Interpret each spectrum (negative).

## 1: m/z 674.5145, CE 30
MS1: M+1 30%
strong (>30%): 253.2175 [C16H29O2-]
medium (5-30%): 674.5164 [precursor] 227.2019 [C14H27O2-] 281.2501 [C18H33O2-] 438.3005 [C21H45NO6P-]
weak (<5%): 78.9591 420.2889
-> Composition C37H73NO7P-; not identified further. Elutes at 827 s.

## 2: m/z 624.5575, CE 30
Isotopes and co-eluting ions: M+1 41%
strong (>30%): 59.0137 [C2H3O2-] 564.5367 [C36H70NO3- (loss of C2H4O2)] 308.2958 [C20H38NO-] 97.0292 [C5H5O2-] 265.2540 [C18H33O-]
medium (5-30%): 541.4471 177.0324
-> Ion C38H74NO5-, likely [M+CH3COO]- of C36H71NO3; structure open. Class: Sphingolipids. Elutes at 844 s.

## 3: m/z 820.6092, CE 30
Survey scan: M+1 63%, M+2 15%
strong (>30%): 255.2332 [C16H31O2-] 283.2644 [C18H35O2-]
medium (5-30%): 746.5699 [C41H81NO8P- (loss of C3H6O2)] 59.0137 [C2H3O2-]
weak (<5%): 282.2524 281.2484 224.0702 227.2020 97.0330 168.0432 311.2953 508.3416 78.9591 60.0171
-> Level 3: PC 16:0_18:0 | C42H84NO8P | [M+CH3COO]-. Branching and the place of the chain on the backbone are not determined. Elutes at 842 s.

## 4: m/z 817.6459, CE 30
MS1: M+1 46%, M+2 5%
strong (>30%): 743.6096 [C42H84N2O6P- (loss of C3H6O2)] 78.9591 [O3P-] 59.0137 [C2H3O2-] 168.0433 [C4H11NO4P-]
medium (5-30%): 97.0323 253.2185 [C16H29O2-] 282.2518 281.2488 [C18H33O2-] 312.2921 [C19H38NO2-] 283.2664 [C18H35O2-]
weak (<5%): 152.9955 310.2830 254.2193 730.5481
-> Ion C45H90N2O8P-, likely [M+CH3COO]- of C43H87N2O6P; structure open. Elutes at 842 s.

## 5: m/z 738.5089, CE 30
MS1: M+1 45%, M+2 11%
strong (>30%): 303.2332 [C20H31O2-] 255.2333 [C16H31O2-]
medium (5-30%): 288.2929 [C17H38NO2-] 738.5006 [precursor] 289.2959 277.2170 [C18H29O2-] 259.2430 [C19H31-] 305.2494 [C20H33O2-] 140.0115 [C2H7NO4P-] 452.2783 [C21H43NO7P-] 281.2490 [C18H33O2-] 78.9590 [O3P-] 241.2171 [C15H29O2-] 196.0389 [C5H11NO5P-]
-> Lipid: PE 16:0_20:4 (C41H74NO8P, [M-H]-). Elutes at 807 s.

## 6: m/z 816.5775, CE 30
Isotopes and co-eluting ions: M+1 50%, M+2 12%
strong (>30%): 253.2175 [C16H29O2-] 281.2487 [C18H33O2-] 279.2330 [C18H31O2-] 742.5403 [C41H77NO8P- (loss of C3H6O2)]
medium (5-30%): 59.0137 [C2H3O2-] 255.2333 [C16H31O2-] 97.0310
weak (<5%): 78.9592 [O3P-] 168.0429 [C4H11NO4P-] 224.0698 202.0346
-> Head-group and chain ions give phosphatidylcholine: PC 16:1_18:1, C42H80NO8P, [M+CH3COO]-. Chain lengths come from the fragments; sn-positions and double-bond positions are open. Elutes at 808 s.

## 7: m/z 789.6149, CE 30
strong (>30%): 715.5782 [C40H80N2O6P- (loss of C3H6O2)] 78.9591 [O3P-] 283.2658 [C18H35O2-] 281.2488 [C18H33O2-] 168.0433 [C4H11NO4P-] 284.2691
medium (5-30%): 152.9960 [C3H6O5P-] 282.2524 702.5165 327.2341 [C22H31O2-] 328.2355 419.2592 420.2605 59.0137 [C2H3O2-]
-> Ion C43H86N2O8P-, likely [M+CH3COO]- of C41H83N2O6P; structure open. Class: Sphingolipids. Elutes at 812 s.

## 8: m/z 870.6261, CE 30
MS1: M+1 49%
strong (>30%): 281.2487 [C18H33O2-] 307.2644 [C20H35O2-] 305.2487 [C20H33O2-] 796.5884 [C45H83NO8P- (loss of C3H6O2)] 283.2641 [C18H35O2-] 279.2332 [C18H31O2-] 365.3423 [C24H45O2-]
medium (5-30%): 152.9958 [C3H6O5P-] 309.2797 [C20H37O2-] 78.9590 [O3P-] 783.5893 [C45H84O8P- (loss of C3H5NO2)] 224.0688 [C7H15NO5P-] 333.2797 [C22H37O2-] 97.0323
-> Ion C48H89NO10P-, likely [M+CH3COO]- of C46H86NO8P; structure open. Class: Glycerophospholipids. Elutes at 838 s.

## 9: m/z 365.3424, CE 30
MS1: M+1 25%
strong (>30%): 365.3425 [precursor]
weak (<5%): 283.2644 [C18H35O2- (loss of C6H10)] 97.0280
-> Composition C24H45O2-; not identified further. Elutes at 814 s.

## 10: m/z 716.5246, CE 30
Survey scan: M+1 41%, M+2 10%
strong (>30%): 281.2487 [C18H33O2-] 255.2332 [C16H31O2-]
medium (5-30%): 253.2175 [C16H29O2-] 716.5247 [precursor] 283.2645 [C18H35O2-]
weak (<5%): 140.0119 [C2H7NO4P-] 78.9590 97.0273 196.0377
-> Fragments are those of a phosphatidylethanolamine. Mass fits PE 16:0_18:1, C39H76NO8P, as [M-H]-. Elutes at 826 s.

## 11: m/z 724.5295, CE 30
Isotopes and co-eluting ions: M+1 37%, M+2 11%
strong (>30%): 303.2332 [C20H31O2-]
medium (5-30%): 724.5294 [precursor] 438.2993 [C21H45NO6P-] 259.2433 [C19H31-]
weak (<5%): 420.2892 78.9590 140.0118 59.0138
-> Ion C41H75NO7P-, likely [M-H]- of C41H76NO7P; structure open. Elutes at 823 s.

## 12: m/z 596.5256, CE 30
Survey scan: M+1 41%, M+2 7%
strong (>30%): 280.2647 [C18H34NO-] 59.0137 536.5049 [C34H66NO3- (loss of C2H4O2)] 237.2226 [C16H29O-]
medium (5-30%): 263.2378 [C18H31O-] 255.2337 [C16H31O2-] 296.2581 [C18H34NO2-] 254.2496 [C16H32NO-] 97.0322 305.3596 477.7909 369.1093 149.1692 390.4243
-> C34H67NO3, [M+CH3COO]-: Cer 34:1;O2 or an isomer (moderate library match). Only the total of carbons and double bonds is known. Elutes at 831 s.

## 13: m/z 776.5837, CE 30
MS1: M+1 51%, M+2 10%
strong (>30%): 253.2174 [C16H29O2-] 702.5463 [C39H77NO7P- (loss of C3H6O2)] 227.2017 [C14H27O2-]
medium (5-30%): 59.0137 281.2484 [C18H33O2-] 255.2328 [C16H31O2-] 78.9591
weak (<5%): 466.3306 [C23H49NO6P-] 282.2506 448.3188 [C23H47NO5P-] 283.2644 78.0646 168.0428 [C4H11NO4P-]
-> Lipid PC O-32:1 (C40H80NO7P, [M+CH3COO]-), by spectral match. Elutes at 810 s.

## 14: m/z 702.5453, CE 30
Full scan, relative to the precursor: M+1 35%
strong (>30%): 281.2487 [C18H33O2-]
medium (5-30%): 702.5464 [precursor] 255.2333 [C16H31O2-] 253.2175 [C16H29O2-]
weak (<5%): 438.3002 [C21H45NO6P-] 420.2888 78.9591
-> Ion C39H77NO7P-, likely [M-H]- of C39H78NO7P; structure open. Class: Glycerophospholipids. Elutes at 839 s.

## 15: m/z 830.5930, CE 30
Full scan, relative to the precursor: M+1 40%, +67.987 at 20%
strong (>30%): 267.2331 [C17H31O2-] 281.2487 [C18H33O2-] 756.5585
medium (5-30%): 253.2173 [C16H29O2-] 59.0138 [C2H3O2-] 255.2339 [C16H31O2-] 295.2635 [C19H35O2-] 78.9591 [O3P-] 293.2497 [C19H33O2-] 168.0432 [C4H11NO4P-]
weak (<5%): 309.2798 [C20H37O2-] 279.2328 97.0310 283.2639
-> phosphatidylcholine; PC 17:1_18:1; C43H82NO8P; [M+CH3COO]-. Elutes at 815 s.

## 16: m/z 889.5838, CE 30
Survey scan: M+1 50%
strong (>30%): 889.5838 [precursor] 307.2643 [C20H35O2-] 283.2643 [C18H35O2-] 241.0120 [C6H10O8P-]
medium (5-30%): 78.9590 [O3P-] 152.9960 [C3H6O5P-] 309.2806 [C20H37O2-] 281.2480 [C18H33O2-] 419.2565 223.0018 [C6H8O7P-] 581.3096 [C27H50O11P-] 96.9697 [H2O4P-] 97.0314
weak (<5%): 297.0378 [C9H14O9P-]
-> Head-group and chain ions give phosphatidylinositol: PI 18:0_20:2, C47H87O13P, [M-H]-. Double-bond positions are not determined. Elutes at 801 s.

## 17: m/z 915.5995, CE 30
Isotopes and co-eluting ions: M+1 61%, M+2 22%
strong (>30%): 915.5995 [precursor] 241.0120 [C6H10O8P-] 307.2645 [C20H35O2-]
medium (5-30%): 309.2799 [C20H37O2-] 283.2639 [C18H35O2-] 335.2958 [C22H39O2-] 281.2494 [C18H33O2-] 78.9591 [O3P-] 97.0326 333.2795 [C22H37O2-] 152.9962 [C3H6O5P-] 223.0021 [C6H8O7P-] 202.1720 [C15H22-•] 277.1805 [C17H25O3-]
-> phosphatidylinositol; PI 40:3; C49H89O13P; [M-H]-. Only the total of carbons and double bonds is known. Elutes at 804 s.

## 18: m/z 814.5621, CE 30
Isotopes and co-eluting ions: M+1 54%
strong (>30%): 283.2643 [C18H35O2-] 152.9959 [C3H6O5P-] 78.9591 [O3P-] 727.5289 [C41H76O8P- (loss of C3H5NO2)] 307.2645 [C20H35O2-]
medium (5-30%): 309.2805 [C20H37O2-] 281.2492 [C18H33O2-] 419.2568 61.9883 337.3105 [C22H41O2-] 814.5634 [precursor] 437.2698 97.0287 [C5H5O2-] 289.2960
-> Level 3: PS 38:2 | C44H82NO10P | [M-H]-. Elutes at 806 s.

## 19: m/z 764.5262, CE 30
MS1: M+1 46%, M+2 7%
strong (>30%): 303.2331 [C20H31O2-] 281.2486 [C18H33O2-] 283.2642 [C18H35O2-]
medium (5-30%): 301.2178 [C20H29O2-] 764.5261 [precursor] 255.2333 [C16H31O2-] 329.2479 [C22H33O2-] 140.0117 [C2H7NO4P-] 259.2426 [C19H31-] 78.9591 [O3P-] 196.0384 [C5H11NO5P-] 59.0136 [C2H3O2-] 227.2017 [C14H27O2-]
weak (<5%): 478.2964 [C23H45NO7P-]
-> PE 38:5, C43H76NO8P, [M-H]-; phosphatidylethanolamine by its class-specific fragments. Elutes at 822 s.

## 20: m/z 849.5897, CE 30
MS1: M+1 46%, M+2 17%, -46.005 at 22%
strong (>30%): 849.5910 [precursor] 281.2486 [C18H33O2-] 405.2775 241.0126
medium (5-30%): 78.9590 [O3P-] 97.0333 309.2818 [C20H37O2-] 97.0264 61.9885 201.9143 377.2479 212.8790 267.7219 519.2203
-> Composition C45H86O12P-; not identified further. Elutes at 804 s.

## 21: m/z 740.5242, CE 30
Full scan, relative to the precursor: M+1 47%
strong (>30%): 305.2487 [C20H33O2-] 255.2332 [C16H31O2-] 279.2331 [C18H31O2-] 277.2173 [C18H29O2-]
medium (5-30%): 740.5257 [precursor] 281.2484 [C18H33O2-] 283.2642 [C18H35O2-] 140.0120 [C2H7NO4P-] 71.9756
weak (<5%): 196.0380 [C5H11NO5P-] 78.9592 [O3P-] 452.2792 [C21H43NO7P-] 97.0289 59.0138
-> Lipid: PE 36:3 (C41H76NO8P, [M-H]-). Only the total of carbons and double bonds is known. Elutes at 829 s.

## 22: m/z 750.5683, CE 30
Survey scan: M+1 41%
strong (>30%): 227.2018 [C14H27O2-]
medium (5-30%): 676.5309 [C37H75NO7P- (loss of C3H6O2)] 59.0137 [C2H3O2-] 255.2333 [C16H31O2-]
weak (<5%): 71.9278 466.3300 [C23H49NO6P-]
-> Ion C40H81NO9P-, likely [M+CH3COO]- of C38H78NO7P; structure open. Class: Glycerophospholipids. Elutes at 814 s.

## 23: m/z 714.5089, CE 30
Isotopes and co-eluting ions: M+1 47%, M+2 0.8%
strong (>30%): 253.2174 [C16H29O2-] 281.2486 [C18H33O2-]
medium (5-30%): 279.2332 [C18H31O2-] 714.5087 [precursor] 255.2329 [C16H31O2-] 140.0117 [C2H7NO4P-]
weak (<5%): 78.9590 [O3P-] 196.0383 97.0270 97.0340 251.2016
-> [M-H]- of PE 16:1_18:1, C39H74NO8P (rule-based lipid annotation). Chain lengths come from the fragments; sn-positions and double-bond positions are open. Elutes at 816 s.

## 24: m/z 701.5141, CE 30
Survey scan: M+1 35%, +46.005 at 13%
strong (>30%): 283.2643 [C18H35O2-] 152.9958 [C3H6O5P-] 281.2484 [C18H33O2-] 78.9591 [O3P-]
medium (5-30%): 419.2573 [C21H40O6P-] 701.5114 [precursor] 437.2688 [C21H42O7P-] 417.2428 [C21H38O6P-] 255.2332 [C16H31O2-]
weak (<5%): 96.9697 [H2O4P-] 309.2798 [C20H37O2-] 97.0294 61.9885 391.2238
-> phosphatidic acid; PA 18:0_18:1; C39H75O8P; [M-H]-. Double-bond positions are not determined. Elutes at 807 s.

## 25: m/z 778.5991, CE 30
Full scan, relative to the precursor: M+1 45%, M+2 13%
strong (>30%): 255.2332 [C16H31O2-] 704.5615 [C39H79NO7P- (loss of C3H6O2)]
medium (5-30%): 59.0138 [C2H3O2-] 227.2020 [C14H27O2-] 466.3304 [C23H49NO6P-]
weak (<5%): 97.0333
-> Ion C42H85NO9P-, likely [M+CH3COO]- of C40H82NO7P; structure open. Class: Glycerophospholipids. Elutes at 840 s.

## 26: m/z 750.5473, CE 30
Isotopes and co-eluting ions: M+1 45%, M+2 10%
strong (>30%): 303.2332 [C20H31O2-] 329.2487 [C22H33O2-] 750.5476 [precursor] 255.2334 [C16H31O2-]
medium (5-30%): 438.2983 [C21H45NO6P-] 464.3159 [C23H47NO6P-] 227.2016 [C14H27O2-] 78.9592 [O3P-] 259.2432 [C19H31-] 140.0121 [C2H7NO4P-] 59.0137 [C2H3O2-] 285.2592 [C21H33-] 446.3044 [C23H45NO5P-]
weak (<5%): 420.2889 [C21H43NO5P-]
-> Ion C43H77NO7P-, likely [M-H]- of C43H78NO7P; structure open. Elutes at 828 s.

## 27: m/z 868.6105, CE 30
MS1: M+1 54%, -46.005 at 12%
strong (>30%): 303.2332 [C20H31O2-] 794.5728 [C45H81NO8P- (loss of C3H6O2)] 305.2486 [C20H33O2-] 283.2644 [C18H35O2-] 281.2484 [C18H33O2-]
medium (5-30%): 331.2638 [C22H35O2-] 255.2332 [C16H31O2-] 97.0294 [C5H5O2-] 78.9590 [O3P-] 152.9958 [C3H6O5P-] 168.0431 [C4H11NO4P-] 279.2324 [C18H31O2-] 224.0695 [C7H15NO5P-] 259.2429 [C19H31-]
-> Level 3: PC 38:4 | C46H84NO8P | [M+CH3COO]-. Only the total of carbons and double bonds is known. Elutes at 827 s.

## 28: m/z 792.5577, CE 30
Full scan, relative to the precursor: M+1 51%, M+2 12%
strong (>30%): 329.2487 [C22H33O2-] 283.2646 [C18H35O2-]
medium (5-30%): 792.5562 [precursor] 255.2333 [C16H31O2-] 303.2330 [C20H31O2-] 140.0120 [C2H7NO4P-] 331.2643 [C22H35O2-] 285.2587 [C21H33-] 309.2801 [C20H37O2-] 196.0379 [C5H11NO5P-] 281.2488 [C18H33O2-] 718.5436 78.9592 [O3P-]
weak (<5%): 480.3104 [C23H47NO7P-]
-> Fragments are those of a phosphatidylethanolamine. Mass fits PE 18:0_22:5, C45H80NO8P, as [M-H]-. Elutes at 838 s.

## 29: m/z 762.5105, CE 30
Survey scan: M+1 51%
strong (>30%): 255.2332 [C16H31O2-] 327.2330 283.2424 [C21H31-]
medium (5-30%): 253.2174 [C16H29O2-] 78.9590 [O3P-] 762.5099 [precursor] 59.0137 [C2H3O2-] 688.5491 281.2494 [C18H33O2-] 301.2181 [C20H29O2-] 140.0117 [C2H7NO4P-] 168.0435 [C4H11NO4P-] 61.9883 227.2025 [C14H27O2-]
-> Lipid: PE 16:0_22:6 (C43H74NO8P, [M-H]-). Chain lengths come from the fragments; sn-positions and double-bond positions are open. Elutes at 812 s.

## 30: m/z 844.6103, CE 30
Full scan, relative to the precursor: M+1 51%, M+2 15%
strong (>30%): 281.2487 [C18H33O2-]
medium (5-30%): 770.5739 59.0138 [C2H3O2-]
weak (<5%): 253.2180 [C16H29O2-] 279.2319 307.2641 168.0433
-> PC 18:1_18:1, C44H84NO8P, [M+CH3COO]-; phosphatidylcholine by its class-specific fragments. Double-bond positions are not determined. Elutes at 828 s.

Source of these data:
Sample origin: Mus musculus
Mass spectrometer: Thermo Q Exactive Plus Orbitrap
Preparation in this study: Cell pellets extracted with methyl-tert-butyl ether in HCl/methanol with SPLASH lipid standards; organic phase dried. Reversed-phase C18 LC (Vanquish Horizon), Q Exactive Plus, positive and negative modes, ddMS2.
Material: Neuro2A cells
Strain: N2A Piezo1 knockout cell line
Method: negative ionization, reversed phase lipidomics
Time: 48 hours after transfection
Sample metadata: chromatography: Reversed phase; Agilent InfinityLab Poroshell 120 EC-C18 (100 x 3mm,2.7um)
Data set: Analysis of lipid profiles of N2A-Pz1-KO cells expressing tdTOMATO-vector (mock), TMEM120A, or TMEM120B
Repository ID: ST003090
